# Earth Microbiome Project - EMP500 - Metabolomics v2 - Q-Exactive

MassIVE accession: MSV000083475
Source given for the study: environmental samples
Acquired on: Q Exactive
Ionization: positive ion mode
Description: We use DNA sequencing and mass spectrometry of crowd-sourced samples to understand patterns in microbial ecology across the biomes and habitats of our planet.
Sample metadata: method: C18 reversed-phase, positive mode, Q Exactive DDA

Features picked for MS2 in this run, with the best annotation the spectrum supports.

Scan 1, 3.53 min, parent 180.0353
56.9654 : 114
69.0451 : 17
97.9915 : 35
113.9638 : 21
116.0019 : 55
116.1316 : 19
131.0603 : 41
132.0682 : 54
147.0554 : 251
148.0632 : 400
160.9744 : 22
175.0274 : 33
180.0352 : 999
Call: No annotation.

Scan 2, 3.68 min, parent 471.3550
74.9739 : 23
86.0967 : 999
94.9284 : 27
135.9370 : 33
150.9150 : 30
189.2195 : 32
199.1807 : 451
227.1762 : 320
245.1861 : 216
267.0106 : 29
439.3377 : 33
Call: Peaks explained: 245.1861 C12H25N2O3+, 227.1762 C12H23N2O2+, 199.1807 C11H23N2O+, 86.0967 C5H12N+. Likely formula C24H46N4O5 ([M+H]+, ion C24H47N4O5+). Estimated probability 0.99.

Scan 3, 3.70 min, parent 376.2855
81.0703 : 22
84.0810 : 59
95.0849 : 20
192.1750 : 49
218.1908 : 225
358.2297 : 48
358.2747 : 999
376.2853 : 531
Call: Assigned ions: 358.2747 C23H36NO2+, 218.1908 C15H24N+, 84.0810 C5H10N+. Likely formula C23H37NO3 ([M+H]+, ion C23H38NO3+). Class: Prenol lipids. Estimated probability 0.93.
Structure candidates for C23H37NO3 [M+H]+, most likely first: COC(=O)CCC12C3CCCC4(O)C3CC3CN4C1C(C(C)C)CCC32C 0.19 | none of these 0.81

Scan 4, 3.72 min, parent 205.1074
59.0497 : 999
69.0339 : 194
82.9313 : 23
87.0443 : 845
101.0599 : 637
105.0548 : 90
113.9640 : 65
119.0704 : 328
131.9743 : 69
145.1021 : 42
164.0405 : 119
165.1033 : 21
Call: Fragments: 87.0443 C4H7O2+, 59.0497 C3H7O+. Likely formula C9H16O5 ([M+H]+, ion C9H17O5+). Estimated probability 0.98.
Structure candidates for C9H16O5 [M+H]+, most likely first: [(2R)-4-methoxy-4-oxobutan-2-yl] (3R)-3-hydroxybutanoate, COC(=O)CC(C)OC(=O)CC(C)O (in silico) 0.11 | none of these 0.89

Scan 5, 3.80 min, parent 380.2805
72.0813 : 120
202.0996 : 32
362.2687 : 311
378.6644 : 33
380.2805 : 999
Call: Peaks explained: 362.2687 C22H36NO3+, 72.0813 C4H10N+. Ion formula C22H38NO4+; adduct and structure open. Estimated probability 0.97.
Structure candidates, most likely first: CCN1CC2(C)CC(O)CC3(C1)C2CCC12CCC(CC31)C(O)(CO)C2O as [M+H]+ 0.12 | 2,4-Dihydroxy-6-(8-pentadecenyl)benzoic acid, CCCCCCC=CCCCCCCCc1cc(O)cc(O)c1C(=O)O as [M+NH4]+ 0.06 | none of these 0.82
